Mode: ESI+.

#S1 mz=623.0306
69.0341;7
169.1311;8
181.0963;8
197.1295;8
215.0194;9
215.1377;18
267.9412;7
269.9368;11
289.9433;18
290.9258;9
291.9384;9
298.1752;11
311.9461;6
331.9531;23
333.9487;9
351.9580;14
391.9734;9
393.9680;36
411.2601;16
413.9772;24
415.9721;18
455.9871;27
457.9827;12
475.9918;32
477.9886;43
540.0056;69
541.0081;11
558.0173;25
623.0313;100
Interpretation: No annotation. RT 542 s.

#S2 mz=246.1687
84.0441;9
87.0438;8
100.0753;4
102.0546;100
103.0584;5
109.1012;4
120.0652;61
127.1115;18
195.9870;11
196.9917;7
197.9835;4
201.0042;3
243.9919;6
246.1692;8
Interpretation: The ion is C12H24NO4+. Estimated probability 1.00. RT 469 s.
Peak formulas, by exact mass: m/z 84.0441 C4H6NO+ (C8H18O3 lost) | m/z 87.0438 C4H7O2+ (C8H17NO2 lost) | m/z 102.0546 C4H8NO2+ (C8H16O2 lost) | m/z 109.1012 C8H13+ (C4H11NO4 lost) | m/z 120.0652 C4H10NO3+ (C8H14O lost) | m/z 127.1115 C8H15O+ (C4H9NO3 lost) | m/z 246.1692 C12H24NO4+ (precursor)

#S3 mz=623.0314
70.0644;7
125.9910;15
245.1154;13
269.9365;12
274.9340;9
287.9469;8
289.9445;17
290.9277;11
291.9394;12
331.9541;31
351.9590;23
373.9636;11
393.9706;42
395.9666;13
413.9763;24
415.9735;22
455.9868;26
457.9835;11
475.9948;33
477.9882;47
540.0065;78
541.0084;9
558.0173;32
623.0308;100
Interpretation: Not annotated. RT 466 s.

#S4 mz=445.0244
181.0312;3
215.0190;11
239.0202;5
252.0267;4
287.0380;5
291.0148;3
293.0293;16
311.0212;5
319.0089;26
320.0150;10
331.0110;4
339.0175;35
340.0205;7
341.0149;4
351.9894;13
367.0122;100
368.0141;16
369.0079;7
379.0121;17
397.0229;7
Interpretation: No annotation. RT 577 s.

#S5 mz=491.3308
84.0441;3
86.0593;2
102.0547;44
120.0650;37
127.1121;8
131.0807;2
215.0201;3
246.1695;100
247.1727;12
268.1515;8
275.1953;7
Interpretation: The ion is C24H47N2O8+. Estimated probability 0.98. RT 464 s.
Peak formulas, by exact mass: m/z 102.0547 C4H8NO2+ | m/z 120.0650 C4H10NO3+ | m/z 127.1121 C8H15O+ | m/z 246.1695 C12H24NO4+ | m/z 275.1953 C13H27N2O4+

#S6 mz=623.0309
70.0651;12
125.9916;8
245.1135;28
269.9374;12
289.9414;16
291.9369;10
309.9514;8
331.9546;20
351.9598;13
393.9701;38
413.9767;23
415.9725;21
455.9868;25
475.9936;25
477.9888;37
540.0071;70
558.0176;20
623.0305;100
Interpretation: Unknown. RT 462 s.

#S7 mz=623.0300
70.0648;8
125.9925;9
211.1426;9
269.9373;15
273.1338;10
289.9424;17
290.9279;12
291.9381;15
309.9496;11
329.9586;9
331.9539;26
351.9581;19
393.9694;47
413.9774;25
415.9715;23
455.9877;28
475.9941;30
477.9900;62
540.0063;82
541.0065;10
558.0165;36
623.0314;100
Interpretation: No annotation. RT 501 s.

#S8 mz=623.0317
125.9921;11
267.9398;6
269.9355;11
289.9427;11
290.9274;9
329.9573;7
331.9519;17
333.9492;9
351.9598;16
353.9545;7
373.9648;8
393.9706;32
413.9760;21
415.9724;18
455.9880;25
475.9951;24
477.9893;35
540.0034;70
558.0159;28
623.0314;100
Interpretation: No annotation. RT 522 s.

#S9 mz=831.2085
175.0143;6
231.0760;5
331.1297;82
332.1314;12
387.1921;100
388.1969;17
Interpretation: Not annotated. RT 596 s.

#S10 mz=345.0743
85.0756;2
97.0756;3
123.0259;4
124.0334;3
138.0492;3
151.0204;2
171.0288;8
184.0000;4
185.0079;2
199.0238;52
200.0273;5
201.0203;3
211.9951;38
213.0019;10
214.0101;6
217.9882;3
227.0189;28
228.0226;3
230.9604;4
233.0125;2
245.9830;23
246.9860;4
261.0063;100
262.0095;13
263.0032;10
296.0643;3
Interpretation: Unassigned. RT 600 s.

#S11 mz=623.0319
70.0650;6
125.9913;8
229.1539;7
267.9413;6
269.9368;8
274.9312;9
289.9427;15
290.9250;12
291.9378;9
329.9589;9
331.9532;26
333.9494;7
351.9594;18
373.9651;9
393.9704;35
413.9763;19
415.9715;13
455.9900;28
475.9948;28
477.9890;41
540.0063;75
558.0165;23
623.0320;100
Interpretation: No confident match or formula. RT 467 s.

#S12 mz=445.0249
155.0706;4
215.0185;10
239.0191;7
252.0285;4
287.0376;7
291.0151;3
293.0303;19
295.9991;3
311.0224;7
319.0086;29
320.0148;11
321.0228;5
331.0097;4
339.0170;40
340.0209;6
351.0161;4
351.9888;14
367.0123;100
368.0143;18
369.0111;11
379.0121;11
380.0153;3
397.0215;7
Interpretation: No annotation. RT 578 s.

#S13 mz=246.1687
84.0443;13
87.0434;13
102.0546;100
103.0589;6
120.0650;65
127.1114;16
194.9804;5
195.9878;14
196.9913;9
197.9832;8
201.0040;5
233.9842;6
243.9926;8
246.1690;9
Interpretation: The ion is C12H24NO4+. Estimated probability 1.00. RT 471 s.
Peak formulas, by exact mass: m/z 84.0443 C4H6NO+ (C8H18O3 lost) | m/z 87.0434 C4H7O2+ (C8H17NO2 lost) | m/z 102.0546 C4H8NO2+ (C8H16O2 lost) | m/z 120.0650 C4H10NO3+ (C8H14O lost) | m/z 127.1114 C8H15O+ (C4H9NO3 lost) | m/z 246.1690 C12H24NO4+ (precursor)

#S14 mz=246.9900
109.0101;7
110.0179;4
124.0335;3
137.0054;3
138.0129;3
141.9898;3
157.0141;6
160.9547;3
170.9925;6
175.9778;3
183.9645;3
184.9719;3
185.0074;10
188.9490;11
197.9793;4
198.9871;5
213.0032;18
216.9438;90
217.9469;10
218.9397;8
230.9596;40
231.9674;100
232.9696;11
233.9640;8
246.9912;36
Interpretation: C9H10O2S3, [M+H]+, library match (level 2). SMILES CSC1=CC(=O)C(SC)=C(SC)C1=O. RT 547 s.
Peak formulas, by exact mass: m/z 188.9490 C6H5OS3+ (C3H6O lost) | m/z 213.0032 C9H9O2S2+ (H2S lost) | m/z 216.9438 C7H5O2S3+ (C2H6 lost) | m/z 230.9596 C8H7O2S3+ (CH4 lost) | m/z 231.9674 C8H8O2S3+• | m/z 246.9912 C9H11O2S3+ (precursor)

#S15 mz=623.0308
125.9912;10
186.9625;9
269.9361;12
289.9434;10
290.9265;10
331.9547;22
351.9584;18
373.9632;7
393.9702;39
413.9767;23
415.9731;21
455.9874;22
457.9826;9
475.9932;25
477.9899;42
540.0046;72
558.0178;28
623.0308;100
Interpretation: Unknown. RT 572 s.

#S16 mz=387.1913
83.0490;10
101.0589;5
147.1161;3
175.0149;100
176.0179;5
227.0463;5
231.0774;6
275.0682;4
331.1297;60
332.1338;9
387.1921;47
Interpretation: No confident match or formula. RT 591 s.

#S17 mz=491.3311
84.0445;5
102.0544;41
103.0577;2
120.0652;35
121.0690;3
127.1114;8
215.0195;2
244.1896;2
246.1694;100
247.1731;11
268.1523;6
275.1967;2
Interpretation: The ion is C24H47N2O8+. Estimated probability 0.98. RT 463 s.
Peak formulas, by exact mass: m/z 84.0445 C4H6NO+ | m/z 102.0544 C4H8NO2+ | m/z 120.0652 C4H10NO3+ | m/z 127.1114 C8H15O+ | m/z 246.1694 C12H24NO4+

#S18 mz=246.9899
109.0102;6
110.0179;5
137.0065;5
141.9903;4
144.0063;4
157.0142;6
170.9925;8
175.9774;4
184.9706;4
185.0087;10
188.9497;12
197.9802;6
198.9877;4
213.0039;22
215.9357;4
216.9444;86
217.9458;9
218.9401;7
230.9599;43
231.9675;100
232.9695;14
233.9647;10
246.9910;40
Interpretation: [M+H]+ of C9H10O2S3; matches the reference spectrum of CSC1=CC(=O)C(SC)=C(SC)C1=O. RT 549 s.
Peak formulas, by exact mass: m/z 185.0087 C8H9OS2+ (CH2OS lost) | m/z 188.9497 C6H5OS3+ (C3H6O lost) | m/z 213.0039 C9H9O2S2+ (H2S lost) | m/z 216.9444 C7H5O2S3+ (C2H6 lost) | m/z 230.9599 C8H7O2S3+ (CH4 lost) | m/z 231.9675 C8H8O2S3+• | m/z 246.9910 C9H11O2S3+ (precursor)

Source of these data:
Source: Burkholderia cenocepacia
Instrument: impact II
Preparation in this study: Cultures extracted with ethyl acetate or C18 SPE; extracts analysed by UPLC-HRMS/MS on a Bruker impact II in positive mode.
Method: positive mode, impact II
Genotype: hmgA mutant (pyomelanin-producing)
Medium: M9 minimal medium
Extract: C18 SPE
Strain: K56-2
Project: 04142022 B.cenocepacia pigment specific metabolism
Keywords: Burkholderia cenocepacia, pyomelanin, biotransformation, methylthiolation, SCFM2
